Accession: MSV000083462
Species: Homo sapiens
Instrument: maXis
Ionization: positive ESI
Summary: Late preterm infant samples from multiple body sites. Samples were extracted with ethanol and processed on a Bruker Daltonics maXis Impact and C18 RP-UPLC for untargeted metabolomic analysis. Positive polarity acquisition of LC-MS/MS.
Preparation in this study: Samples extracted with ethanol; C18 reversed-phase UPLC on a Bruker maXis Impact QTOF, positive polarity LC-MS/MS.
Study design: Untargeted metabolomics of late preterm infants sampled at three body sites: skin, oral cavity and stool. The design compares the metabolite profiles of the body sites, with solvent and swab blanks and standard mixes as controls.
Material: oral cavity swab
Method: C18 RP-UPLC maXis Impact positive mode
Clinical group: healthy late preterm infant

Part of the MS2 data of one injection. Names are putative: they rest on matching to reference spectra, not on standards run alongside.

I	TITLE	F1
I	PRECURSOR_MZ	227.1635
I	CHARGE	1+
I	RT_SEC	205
- 67.0566	8
- 71.0525	24
- 79.0563	18
- 81.0707	22 <C6H9+ loss of C7H14O3>
- 85.0653	11 <C5H9O+ loss of C8H14O2>
- 91.0550	20 <C7H7+ loss of C6H16O3>
- 93.0709	24 <C7H9+ loss of C6H14O3>
- 95.0487	21 <C6H7O+ loss of C7H16O2>
- 95.0858	37 <C7H11+ loss of C6H12O3>
- 97.0652	34 <C6H9O+ loss of C7H14O2>
- 97.1021	9
- 99.0455	21
- 99.0807	12 <C6H11O+ loss of C7H12O2>
- 105.0428	9
- 105.0700	32 <C8H9+ loss of C5H14O3>
- 107.0855	39 <C8H11+ loss of C5H12O3>
- 109.0656	16 <C7H9O+ loss of C6H14O2>
- 109.1012	100 <C8H13+ loss of C5H10O3>
- 111.0802	17 <C7H11O+ loss of C6H12O2>
- 119.0853	16
- 121.1011	30
- 123.0807	63 <C8H11O+ loss of C5H12O2>
- 123.1172	14 <C9H15+ loss of C4H8O3>
- 125.0951	39 <C8H13O+ loss of C5H10O2>
- 131.0857	14 <C10H11+ loss of C3H12O3>
- 133.1009	44 <C10H13+ loss of C3H10O3>
- 135.0793	17
- 137.0948	8 <C9H13O+ loss of C4H10O2>
- 139.1093	9
- 149.0604	11
- 149.1321	15
- 151.1110	93 <C10H15O+ loss of C3H8O2>
- 152.1139	8
- 173.1322	12
- 191.1434	10 <C13H19O+ loss of 2 H2O>
- 209.1535	14 <C13H21O2+ loss of H2O>
Annotation: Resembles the [M+H-H2O]+ spectrum of 3-hydroxy-4-decenoic acid (CCCCCC=CC(O)CC(=O)O, m/z 169.1223); the precursor differs by +C3H6O. That gives C13H23O3+. The formula is firmer than the structure.

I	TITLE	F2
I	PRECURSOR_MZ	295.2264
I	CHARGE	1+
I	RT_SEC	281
- 79.0557	37
- 81.0708	60 <C6H9+>
- 83.0500	22 <C5H7O+>
- 83.0881	21
- 91.0552	46 <C7H7+>
- 93.0699	53 <C7H9+>
- 95.0493	29 <C6H7O+>
- 95.0856	51 <C7H11+>
- 97.0663	22
- 97.1011	41 <C7H13+ loss of C11H18O3>
- 105.0436	22
- 105.0707	36 <C8H9+ loss of C10H22O3>
- 107.0862	62 <C8H11+ loss of C10H20O3>
- 109.0640	27 <C7H9O+ loss of C11H22O2>
- 109.1007	40 <C8H13+ loss of C10H18O3>
- 111.0812	19 <C7H11O+ loss of C11H20O2>
- 119.0866	46
- 121.1010	44 <C9H13+ loss of C9H18O3>
- 123.0812	18 <C8H11O+ loss of C10H20O2>
- 123.1177	34 <C9H15+ loss of C9H16O3>
- 125.0952	40 <C8H13O+ loss of C10H18O2>
- 133.1024	33
- 135.1176	33 <C10H15+ loss of C8H16O3>
- 137.0964	25 <C9H13O+ loss of C9H18O2>
- 145.1003	24 <C11H13+ loss of C7H18O3>
- 147.1172	62 <C11H15+ loss of C7H16O3>
- 149.0968	17 <C10H13O+ loss of C8H18O2>
- 149.1328	16 <C11H17+ loss of C7H14O3>
- 151.1112	100 <C10H15O+ loss of C8H16O2>
- 153.1281	20 <C10H17O+ loss of C8H14O2>
- 161.1334	33 <C12H17+ loss of C6H14O3>
- 163.1110	41 <C11H15O+ loss of C7H16O2>
- 165.1280	46 <C11H17O+ loss of C7H14O2>
- 179.1441	19 <C12H19O+ loss of C6H12O2>
- 277.2188	57
- 278.2221	16
Annotation: Likely formula C18H30O3 ([M+H]+, ion C18H31O3+). (p = 0.94)

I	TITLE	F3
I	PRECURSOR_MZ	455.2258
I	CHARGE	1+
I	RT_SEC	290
- 85.0681	2
- 95.0853	2 <C7H11+>
- 105.0337	3 <C7H5O+>
- 107.0877	2
- 109.1021	2 <C8H13+>
- 125.0947	7
- 133.0883	2
- 149.0605	5 <C9H9O2+>
- 171.0985	3 <C7H16NaO3+>
- 189.1112	5 <C9H17O4+>
- 211.0949	12
- 215.0238	3
- 233.0797	2
- 245.1163	3
- 245.1399	9 <C12H21O5+>
- 246.1408	3
- 248.1359	2
- 267.1204	16
- 452.2652	6
- 453.1705	3
- 453.2045	3
- 453.2469	5
- 453.2801	4
- 455.2256	100 <C21H36NaO9+ (precursor)>
Annotation: Tentative composition C21H36NaO9+.

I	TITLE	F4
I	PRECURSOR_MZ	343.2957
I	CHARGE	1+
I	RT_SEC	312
- 105.0335	26
- 109.1027	2
- 163.0753	25
- 183.1736	7 <C12H23O+ loss of C7H16N2O2>
- 240.2319	100 <C15H30NO+ loss of C4H9NO2>
- 241.2352	16
- 242.2393	2
Annotation: Level 3: C19H38N2O3 | [M+H]+ | Lauramidopropyl betaine or isomer | CCCCCCCCCCCC(=O)NCCC[N+](C)(C)CC(=O)[O-] Branching and double-bond position are not determined by this spectrum. Compound class: Organic acids and derivatives > Carboxylic acids and derivatives.

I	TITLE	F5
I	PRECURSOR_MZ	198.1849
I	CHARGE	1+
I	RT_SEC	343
- 86.0612	50 <C4H8NO+ loss of C8H16>
- 91.0547	11 <C7H7+ loss of C5H17NO>
- 93.0709	5 <C7H9+ loss of C5H15NO>
- 198.1834	100 <C12H24NO+ (precursor)>
Annotation: Likely formula C12H23NO ([M+H]+, ion C12H24NO+). (p = 0.96).
Possible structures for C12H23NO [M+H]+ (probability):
Azacyclotridecan-2-one, O=C1CCCCCCCCCCCN1, p=27%
not listed, p=73%

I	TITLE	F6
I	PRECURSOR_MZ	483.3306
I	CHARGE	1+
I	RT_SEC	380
- 95.0857	8 <C7H11+>
- 99.0433	18 <C5H7O2+>
- 107.0864	8 <C8H11+>
- 109.1005	7 <C8H13+>
- 121.1015	7 <C9H13+>
- 123.0806	10 <C8H11O+>
- 125.0949	27 <C8H13O+>
- 135.0815	9 <C9H11O+>
- 135.1167	8 <C10H15+>
- 147.1137	8
- 149.0603	13 <C9H9O2+>
- 171.1019	10 <C9H15O3+>
- 189.1109	12 <C9H17O4+>
- 271.1163	13 <C13H19O6+>
- 277.2152	12 <C18H29O2+>
- 287.1992	8
- 313.2146	9
- 317.2169	8
- 319.2215	14
- 321.2319	9
- 373.3075	7 <C25H41O2+ loss of C2H6O5>
- 383.2930	14 <C26H39O2+ loss of CH8O5>
- 401.3023	36 <C26H41O3+ loss of CH6O4>
- 402.3110	10 <C26H42O3+•>
- 411.2858	20 <C27H39O3+ loss of H8O4>
- 412.2915	7
- 419.3121	31 <C26H43O4+ loss of CH2O2 + H2O>
- 420.3152	8
- 429.2977	100 <C27H41O4+ loss of 3 H2O>
- 430.3040	42
- 447.3079	77 <C27H43O5+ loss of 2 H2O>
- 448.3115	32
- 465.3228	38 <C27H45O6+ loss of H2O>
- 466.3238	15
- 481.3137	12
- 483.3303	9 <C27H47O7+ (precursor)>
Annotation: Tentative composition C27H47O7+. (p = 0.62)

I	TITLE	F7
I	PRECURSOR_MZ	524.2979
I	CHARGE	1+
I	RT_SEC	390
- 83.0866	6 <C6H11+>
- 93.0705	4
- 95.0866	7 <C7H11+>
- 97.1000	3
- 109.0991	5
- 119.0839	2
- 121.0648	2
- 121.1002	7 <C9H13+>
- 123.1140	4
- 125.0945	3
- 133.0637	3
- 135.1173	4 <C10H15+>
- 139.1109	3
- 149.0579	7
- 149.1327	4
- 173.0188	5
- 176.1474	2
- 177.0522	3
- 223.1379	3
- 233.0790	3
- 247.2440	5
- 265.2528	3
- 267.1172	4
- 329.2061	4
- 333.2062	2
- 339.2873	100 <C21H39O3+ loss of C3H8NO6P>
- 340.2910	26
- 352.2840	5 <C21H38NO3+ loss of C3H9O6P>
- 407.2013	3
- 467.2120	3
- 521.2093	2
- 521.3063	4
- 522.3131	3
Annotation: The ion is C24H47NO9P+. Class: Glycerophospholipids. (p = 1.00)
